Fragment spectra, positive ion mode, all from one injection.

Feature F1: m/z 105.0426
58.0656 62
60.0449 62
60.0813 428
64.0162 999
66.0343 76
The ion is C4H6N2Na+. Another ion of the same compound would help confirm this. (p = 0.92). Elutes at 7.2 min.
Annotated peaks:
  64.0162: C2H3NNa+ (C2H3N lost)
  66.0343: C4H4N+ (H2NNa lost)

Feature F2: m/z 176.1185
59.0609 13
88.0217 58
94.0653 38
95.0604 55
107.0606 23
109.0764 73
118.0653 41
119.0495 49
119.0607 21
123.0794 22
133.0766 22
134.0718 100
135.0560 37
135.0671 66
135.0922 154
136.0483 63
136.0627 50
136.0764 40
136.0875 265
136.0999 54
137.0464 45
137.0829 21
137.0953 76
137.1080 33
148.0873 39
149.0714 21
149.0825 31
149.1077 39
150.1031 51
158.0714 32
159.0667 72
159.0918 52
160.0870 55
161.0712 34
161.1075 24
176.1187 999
The ion is C10H14N3+. (p = 0.92). Elutes at 7.0 min.
Annotated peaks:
  59.0609: C2H7N2+
  94.0653: C6H8N+ (C4H6N2 lost)
  95.0604: C5H7N2+ (C5H7N lost)
  107.0606: C6H7N2+ (C4H7N lost)
  109.0764: C6H9N2+ (C4H5N lost)
  118.0653: C8H8N+ (C2H6N2 lost)
  119.0607: C7H7N2+ (C3H7N lost)
  133.0766: C8H9N2+ (C2H5N lost)
  134.0718: C7H8N3+ (C3H6 lost)
  135.0922: C8H11N2+ (C2H3N lost)
  136.0875: C7H10N3+ (C3H4 lost)
  136.0999: C8H12N2+•
  137.0953: C7H11N3+•
  137.1080: C8H13N2+ (C2HN lost)
  148.0873: C8H10N3+ (C2H4 lost)
  149.1077: C9H13N2+ (HCN lost)
  150.1031: C8H12N3+ (C2H2 lost)
  159.0918: C10H11N2+ (NH3 lost)
  160.0870: C9H10N3+ (CH4 lost)
  176.1187: C10H14N3+ (precursor)

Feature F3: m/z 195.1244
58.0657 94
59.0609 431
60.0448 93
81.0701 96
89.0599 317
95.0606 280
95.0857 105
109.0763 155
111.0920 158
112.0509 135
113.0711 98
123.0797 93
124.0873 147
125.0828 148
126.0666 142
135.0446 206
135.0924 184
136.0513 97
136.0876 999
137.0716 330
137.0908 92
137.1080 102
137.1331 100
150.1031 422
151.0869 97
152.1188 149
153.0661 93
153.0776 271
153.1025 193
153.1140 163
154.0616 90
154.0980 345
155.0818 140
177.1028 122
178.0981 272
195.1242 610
Tentative composition C9H15N4O+. (p = 0.65). Elutes at 7.2 min.
Annotated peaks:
  58.0657: C3H8N+
  59.0609: C2H7N2+
  60.0448: C2H6NO+
  81.0701: C6H9+
  95.0606: C5H7N2+
  95.0857: C7H11+
  109.0763: C6H9N2+ (C3H6N2O lost)
  111.0920: C6H11N2+ (C3H4N2O lost)
  112.0509: C4H6N3O+ (C5H9N lost)
  113.0711: C5H9N2O+ (C4H6N2 lost)
  124.0873: C6H10N3+ (C3H5NO lost)
  125.0828: C5H9N4+ (C4H6O lost)
  126.0666: C5H8N3O+ (C4H7N lost)
  135.0924: C8H11N2+ (CH4N2O lost)
  136.0513: C6H6N3O+ (C3H9N lost)
  136.0876: C7H10N3+ (C2H5NO lost)
  137.0716: C7H9N2O+ (C2H6N2 lost)
  137.1080: C8H13N2+ (CH2N2O lost)
  150.1031: C8H12N3+ (CH3NO lost)
  151.0869: C8H11N2O+ (CH4N2 lost)
  152.1188: C8H14N3+ (HNCO lost)
  153.0776: C6H9N4O+ (C3H6 lost)
  153.1025: C8H13N2O+ (CH2N2 lost)
  153.1140: C7H13N4+ (C2H2O lost)
  154.0980: C7H12N3O+ (C2H3N lost)
  178.0981: C9H12N3O+ (NH3 lost)
  195.1242: C9H15N4O+ (precursor)

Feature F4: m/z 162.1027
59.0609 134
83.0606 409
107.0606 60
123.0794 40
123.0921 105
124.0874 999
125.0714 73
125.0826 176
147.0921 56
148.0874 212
The ion is C9H12N3+. (p = 0.92). Elutes at 7.0 min.
Annotated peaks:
  59.0609: C2H7N2+
  83.0606: C4H7N2+ (C5H5N lost)
  107.0606: C6H7N2+ (C3H5N lost)
  123.0921: C7H11N2+ (C2HN lost)
  124.0874: C6H10N3+ (C3H2 lost)
  148.0874: C8H10N3+ (CH2 lost)

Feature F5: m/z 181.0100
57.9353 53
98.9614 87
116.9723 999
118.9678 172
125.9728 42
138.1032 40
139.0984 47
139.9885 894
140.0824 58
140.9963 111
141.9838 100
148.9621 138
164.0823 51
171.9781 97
No annotation. Elutes at 7.2 min.

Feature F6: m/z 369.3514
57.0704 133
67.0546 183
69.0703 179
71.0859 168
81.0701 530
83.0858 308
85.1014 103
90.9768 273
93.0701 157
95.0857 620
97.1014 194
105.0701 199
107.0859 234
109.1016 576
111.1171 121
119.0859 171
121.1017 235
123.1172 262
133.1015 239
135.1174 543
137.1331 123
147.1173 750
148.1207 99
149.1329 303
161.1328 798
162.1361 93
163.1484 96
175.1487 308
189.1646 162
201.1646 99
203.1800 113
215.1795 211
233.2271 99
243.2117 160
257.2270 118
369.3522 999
The ion is C27H45+. Class: Steroids and steroid derivatives. (p = 1.00). Elutes at 7.3 min.
Annotated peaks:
  57.0704: C4H9+
  67.0546: C5H7+
  69.0703: C5H9+
  71.0859: C5H11+
  81.0701: C6H9+
  83.0858: C6H11+
  85.1014: C6H13+
  93.0701: C7H9+
  95.0857: C7H11+
  97.1014: C7H13+
  105.0701: C8H9+
  107.0859: C8H11+
  109.1016: C8H13+
  111.1171: C8H15+
  119.0859: C9H11+
  121.1017: C9H13+
  123.1172: C9H15+
  133.1015: C10H13+
  135.1174: C10H15+
  137.1331: C10H17+
  147.1173: C11H15+
  149.1329: C11H17+
  161.1328: C12H17+
  163.1484: C12H19+
  175.1487: C13H19+
  189.1646: C14H21+
  201.1646: C15H21+
  203.1800: C15H23+
  215.1795: C16H23+
  233.2271: C17H29+
  243.2117: C18H27+
  257.2270: C19H29+
  369.3522: C27H45+ (precursor)

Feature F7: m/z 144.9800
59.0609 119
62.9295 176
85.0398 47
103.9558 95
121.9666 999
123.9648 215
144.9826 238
Unassigned. Elutes at 7.2 min.

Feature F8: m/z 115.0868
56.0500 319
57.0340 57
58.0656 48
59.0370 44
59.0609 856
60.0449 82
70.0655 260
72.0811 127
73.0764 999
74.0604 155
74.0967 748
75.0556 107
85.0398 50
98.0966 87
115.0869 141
C5H11N2O+; most likely C5H10N2O as [M+H]+. No structure assigned. (p = 0.97). Elutes at 6.9 min.
Annotated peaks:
  56.0500: C3H6N+ (C2H5NO lost)
  57.0340: C3H5O+ (C2H6N2 lost)
  58.0656: C3H8N+ (C2H3NO lost)
  59.0609: C2H7N2+ (C3H4O lost)
  60.0449: C2H6NO+ (C3H5N lost)
  70.0655: C4H8N+ (CH3NO lost)
  72.0811: C4H10N+ (HNCO lost)
  73.0764: C3H9N2+ (C2H2O lost)
  74.0604: C3H8NO+ (C2H3N lost)
  75.0556: C2H7N2O+ (C3H4 lost)
  85.0398: C3H5N2O+ (C2H6 lost)
  115.0869: C5H11N2O+ (precursor)

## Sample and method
Species: Mus musculus
Instrument: Q Exactive
Study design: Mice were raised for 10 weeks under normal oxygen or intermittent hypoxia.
Material: aorta
Title: 2017 Mouse intermittent hypoxia (IH) - Aorta & pulmonary artery
